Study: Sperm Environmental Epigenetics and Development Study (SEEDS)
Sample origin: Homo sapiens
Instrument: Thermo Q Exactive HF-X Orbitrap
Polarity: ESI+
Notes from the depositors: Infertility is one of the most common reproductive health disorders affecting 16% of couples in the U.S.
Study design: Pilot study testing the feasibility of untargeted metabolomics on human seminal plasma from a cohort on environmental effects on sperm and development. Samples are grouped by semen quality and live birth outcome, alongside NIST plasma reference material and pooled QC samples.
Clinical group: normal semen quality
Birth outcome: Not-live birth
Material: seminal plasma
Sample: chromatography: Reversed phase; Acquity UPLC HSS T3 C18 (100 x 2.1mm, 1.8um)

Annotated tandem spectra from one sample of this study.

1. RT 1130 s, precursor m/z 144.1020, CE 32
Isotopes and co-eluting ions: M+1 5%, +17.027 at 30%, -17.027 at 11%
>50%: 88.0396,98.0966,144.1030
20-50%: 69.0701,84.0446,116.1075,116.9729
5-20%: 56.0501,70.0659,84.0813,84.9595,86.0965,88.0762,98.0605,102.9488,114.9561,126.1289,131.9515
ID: Composition C7H14NO2+; not identified further. Confidence 0.98.
Peaks: m/z 144.1030 precursor; m/z 116.1075 C6H14NO+ (loss of CO); m/z 98.0966 C6H12N+ (loss of CH2O2); m/z 98.0605 C5H8NO+ (loss of C2H6O); m/z 88.0762 C4H10NO+ (loss of C3H4O); m/z 88.0396 C3H6NO2+ (loss of C4H8); m/z 86.0965 C5H12N+ (loss of C2H2O2); m/z 84.0813 C5H10N+ (loss of C2H4O2); m/z 84.0446 C4H6NO+ (loss of C3H8O); m/z 70.0659 C4H8N+ (loss of C3H6O2); m/z 69.0701 C5H9+ (loss of C2H5NO2); m/z 56.0501 C3H6N+ (loss of C4H8O2)

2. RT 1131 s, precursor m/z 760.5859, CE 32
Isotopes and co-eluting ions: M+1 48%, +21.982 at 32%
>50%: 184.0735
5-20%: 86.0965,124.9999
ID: Likely formula C42H82NO8P ([M+H]+, ion C42H83NO8P+). Class: Glycerophospholipids. Confidence 0.94.
Peaks: m/z 184.0735 C5H15NO4P+; m/z 124.9999 C2H6O4P+; m/z 86.0965 C5H12N+

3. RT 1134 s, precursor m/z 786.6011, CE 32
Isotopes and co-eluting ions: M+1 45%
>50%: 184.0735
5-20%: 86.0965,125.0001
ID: Composition C44H85NO8P+; not identified further. Class: Glycerophospholipids. Confidence 1.00.
Peaks: m/z 184.0735 C5H15NO4P+; m/z 125.0001 C2H6O4P+; m/z 86.0965 C5H12N+

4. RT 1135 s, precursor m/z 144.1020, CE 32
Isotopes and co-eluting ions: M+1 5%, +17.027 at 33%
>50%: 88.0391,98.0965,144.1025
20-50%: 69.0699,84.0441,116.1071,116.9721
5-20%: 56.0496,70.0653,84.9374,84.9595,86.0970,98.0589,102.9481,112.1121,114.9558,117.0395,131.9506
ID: Composition C7H14NO2+; not identified further. Class: Carboxylic acids and derivatives. Confidence 0.98.
Peaks: m/z 144.1025 precursor; m/z 116.1071 C6H14NO+ (loss of CO); m/z 98.0965 C6H12N+ (loss of CH2O2); m/z 88.0391 C3H6NO2+ (loss of C4H8); m/z 86.0970 C5H12N+ (loss of C2H2O2); m/z 84.0441 C4H6NO+ (loss of C3H8O); m/z 70.0653 C4H8N+ (loss of C3H6O2); m/z 69.0699 C5H9+ (loss of C2H5NO2); m/z 56.0496 C3H6N+ (loss of C4H8O2)

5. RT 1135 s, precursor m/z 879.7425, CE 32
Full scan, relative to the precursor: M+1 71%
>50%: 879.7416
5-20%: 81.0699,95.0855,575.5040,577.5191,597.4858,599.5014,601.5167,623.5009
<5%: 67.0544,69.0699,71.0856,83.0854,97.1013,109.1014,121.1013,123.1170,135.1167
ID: Likely formula C55H100O6 ([M+Na]+, ion C55H100NaO6+). Class: Glycerolipids. Confidence 0.97.
Peaks: m/z 879.7416 precursor; m/z 623.5009 C39H68NaO4+; m/z 601.5167 C37H70NaO4+; m/z 599.5014 C37H68NaO4+; m/z 597.4858 C37H66NaO4+; m/z 575.5040 C37H67O4+; m/z 135.1167 C10H15+; m/z 123.1170 C9H15+; m/z 121.1013 C9H13+; m/z 109.1014 C8H13+; m/z 97.1013 C7H13+; m/z 95.0855 C7H11+; m/z 83.0854 C6H11+; m/z 81.0699 C6H9+; m/z 71.0856 C5H11+; m/z 69.0699 C5H9+; m/z 67.0544 C5H7+

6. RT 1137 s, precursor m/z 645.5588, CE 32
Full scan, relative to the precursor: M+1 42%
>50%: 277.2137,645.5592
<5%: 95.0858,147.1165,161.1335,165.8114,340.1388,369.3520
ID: Likely formula C43H74O2 ([M+Na]+, ion C43H74NaO2+). Confidence 0.98.
Peaks: m/z 645.5592 precursor; m/z 369.3520 C27H45+; m/z 277.2137 C16H30NaO2+; m/z 161.1335 C12H17+; m/z 147.1165 C11H15+; m/z 95.0858 C7H11+

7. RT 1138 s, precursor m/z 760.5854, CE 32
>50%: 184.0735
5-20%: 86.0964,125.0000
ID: Likely formula C42H82NO8P ([M+H]+, ion C42H83NO8P+). Class: Glycerophospholipids. Confidence 0.93.
Peaks: m/z 184.0735 C5H15NO4P+; m/z 125.0000 C2H6O4P+; m/z 86.0964 C5H12N+

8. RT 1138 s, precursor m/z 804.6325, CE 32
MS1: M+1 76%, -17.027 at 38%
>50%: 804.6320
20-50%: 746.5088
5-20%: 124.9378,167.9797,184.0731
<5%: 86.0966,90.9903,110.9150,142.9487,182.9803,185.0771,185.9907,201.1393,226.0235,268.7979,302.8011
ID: Not annotated.
